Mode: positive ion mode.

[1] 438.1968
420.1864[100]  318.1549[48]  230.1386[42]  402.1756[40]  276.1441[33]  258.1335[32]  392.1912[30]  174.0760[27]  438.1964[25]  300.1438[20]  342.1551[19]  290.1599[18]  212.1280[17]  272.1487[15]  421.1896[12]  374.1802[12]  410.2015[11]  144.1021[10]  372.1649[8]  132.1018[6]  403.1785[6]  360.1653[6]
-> Composition C18H32NO11+; not identified further. RT = 0.6 min.
Peaks:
- m/z 132.1018 C6H14NO2+
- m/z 144.1021 C7H14NO2+
- m/z 174.0760 C7H12NO4+
- m/z 212.1280 C11H18NO3+
- m/z 230.1386 C11H20NO4+
- m/z 258.1335 C12H20NO5+
- m/z 272.1487 C13H22NO5+
- m/z 276.1441 C12H22NO6+
- m/z 290.1599 C13H24NO6+
- m/z 300.1438 C14H22NO6+
- m/z 318.1549 C14H24NO7+
- m/z 342.1551 C16H24NO7+
- m/z 360.1653 C16H26NO8+
- m/z 372.1649 C17H26NO8+
- m/z 374.1802 C17H28NO8+
- m/z 392.1912 C17H30NO9+
- m/z 402.1756 C18H28NO9+
- m/z 410.2015 C17H32NO10+
- m/z 420.1864 C18H30NO10+
- m/z 438.1964 C18H32NO11+ precursor

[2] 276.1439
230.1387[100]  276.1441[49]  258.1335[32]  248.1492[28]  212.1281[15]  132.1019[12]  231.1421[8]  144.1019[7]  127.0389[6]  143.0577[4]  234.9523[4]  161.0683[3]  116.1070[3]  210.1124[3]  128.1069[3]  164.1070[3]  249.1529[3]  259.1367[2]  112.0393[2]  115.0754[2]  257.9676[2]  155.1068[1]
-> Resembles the [M+H-H2O]+ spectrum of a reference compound (CCC(C)C(NC(=O)C(O)C(O)C(O)C(O)C=O)C(=O)O, m/z 290.1234); the precursor differs by +H2 -O. That gives C12H22NO6+. The scaffold is a hypothesis. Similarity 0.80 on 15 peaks. RT = 0.7 min.
Peaks:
- m/z 112.0393 C5H6NO2+
- m/z 116.1070 C6H14NO+
- m/z 128.1069 C7H14NO+
- m/z 132.1019 C6H14NO2+
- m/z 144.1019 C7H14NO2+
- m/z 164.1070 C10H14NO+
- m/z 210.1124 C11H16NO3+
- m/z 212.1281 C11H18NO3+
- m/z 230.1387 C11H20NO4+
- m/z 248.1492 C11H22NO5+
- m/z 258.1335 C12H20NO5+
- m/z 276.1441 C12H22NO6+ precursor

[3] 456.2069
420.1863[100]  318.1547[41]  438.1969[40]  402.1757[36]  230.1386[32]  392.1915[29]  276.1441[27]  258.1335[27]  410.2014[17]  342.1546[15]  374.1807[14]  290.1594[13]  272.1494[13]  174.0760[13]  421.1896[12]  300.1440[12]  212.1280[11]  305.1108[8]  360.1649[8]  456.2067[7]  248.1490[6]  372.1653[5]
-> Likely formula C18H33NO12 ([M+H]+, ion C18H34NO12+). RT = 0.8 min.
Peaks:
- m/z 174.0760 C7H12NO4+
- m/z 212.1280 C11H18NO3+
- m/z 230.1386 C11H20NO4+
- m/z 248.1490 C11H22NO5+
- m/z 258.1335 C12H20NO5+
- m/z 272.1494 C13H22NO5+
- m/z 276.1441 C12H22NO6+
- m/z 290.1594 C13H24NO6+
- m/z 318.1547 C14H24NO7+
- m/z 342.1546 C16H24NO7+
- m/z 360.1649 C16H26NO8+
- m/z 372.1653 C17H26NO8+
- m/z 374.1807 C17H28NO8+
- m/z 392.1915 C17H30NO9+
- m/z 402.1757 C18H28NO9+
- m/z 410.2014 C17H32NO10+
- m/z 420.1863 C18H30NO10+
- m/z 438.1969 C18H32NO11+
- m/z 456.2067 C18H34NO12+ precursor
Chance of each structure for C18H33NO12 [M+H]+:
- CC(C)CC(NCC1(O)OCC(O)C(OC2OC(CO)C(O)C(O)C2O)C1O)C(=O)O 0.08
- CCC(C)C(C(=O)O)N(CC1(O)OCC(O)C(O)C1O)CC1(O)OCC(O)C(O)C1O (in silico) 0.04
- something else 0.88

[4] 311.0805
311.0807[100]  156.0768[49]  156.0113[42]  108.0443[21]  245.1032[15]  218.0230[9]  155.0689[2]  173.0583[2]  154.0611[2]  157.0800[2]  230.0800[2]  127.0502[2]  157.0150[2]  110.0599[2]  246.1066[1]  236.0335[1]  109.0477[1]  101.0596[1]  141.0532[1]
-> Sulfadimethoxine, C12H14N4O4S, [M+H]+, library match (level 2). SMILES COc1cc(NS(=O)(=O)c2ccc(N)cc2)nc(OC)n1 Alternative with the same formula: Sulfadoxine (COc1ncnc(NS(=O)(=O)c2ccc(N)cc2)c1OC). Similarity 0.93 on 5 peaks. RT = 3.9 min.
Peaks:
- m/z 108.0443 C6H6NO+
- m/z 156.0113 C6H6NO2S+
- m/z 156.0768 C6H10N3O2+
- m/z 218.0230 C6H8N3O4S+
- m/z 245.1032 C12H13N4O2+
- m/z 311.0807 C12H15N4O4S+ precursor

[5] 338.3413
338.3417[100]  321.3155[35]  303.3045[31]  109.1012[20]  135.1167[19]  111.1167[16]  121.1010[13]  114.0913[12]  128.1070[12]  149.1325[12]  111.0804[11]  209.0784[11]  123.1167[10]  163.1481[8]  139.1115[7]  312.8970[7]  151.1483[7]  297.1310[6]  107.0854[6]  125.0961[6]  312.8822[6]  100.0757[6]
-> Tentative: FA 22:1 amide (C22H43NO, [M+H]+). Double-bond position and branching are not determined. RT = 8.5 min.
Peaks:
- m/z 109.1012 C8H13+
- m/z 111.1167 C8H15+
- m/z 114.0913 C6H12NO+
- m/z 121.1010 C9H13+
- m/z 123.1167 C9H15+
- m/z 128.1070 C7H14NO+
- m/z 135.1167 C10H15+
- m/z 139.1115 C9H15O+
- m/z 149.1325 C11H17+
- m/z 151.1483 C11H19+
- m/z 163.1481 C12H19+
- m/z 303.3045 C22H39+
- m/z 321.3155 C22H41O+
- m/z 338.3417 C22H44NO+ precursor

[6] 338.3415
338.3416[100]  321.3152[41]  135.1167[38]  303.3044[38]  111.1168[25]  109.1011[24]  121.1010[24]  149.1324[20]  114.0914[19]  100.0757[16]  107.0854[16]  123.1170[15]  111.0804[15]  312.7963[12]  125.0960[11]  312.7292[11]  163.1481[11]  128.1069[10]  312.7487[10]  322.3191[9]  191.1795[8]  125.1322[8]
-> [M+H]+ of C22H43NO. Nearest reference: FA 22:1 amide; the fit is partial. The chain is known only by its carbons and double bonds. RT = 8.9 min.
Peaks:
- m/z 100.0757 C5H10NO+
- m/z 107.0854 C8H11+
- m/z 109.1011 C8H13+
- m/z 111.1168 C8H15+
- m/z 114.0914 C6H12NO+
- m/z 121.1010 C9H13+
- m/z 123.1170 C9H15+
- m/z 125.0960 C8H13O+
- m/z 128.1069 C7H14NO+
- m/z 135.1167 C10H15+
- m/z 149.1324 C11H17+
- m/z 163.1481 C12H19+
- m/z 303.3044 C22H39+
- m/z 321.3152 C22H41O+
- m/z 338.3416 C22H44NO+ precursor

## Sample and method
Organism: Mus musculus
Mass spectrometer: Q Exactive
Sample metadata: extract: methanol-water (1:1), C18 fractions; material: primary neuronal culture; method: Q Exactive, C18 reverse phase, ESI positive, data-dependent MS/MS
Dataset: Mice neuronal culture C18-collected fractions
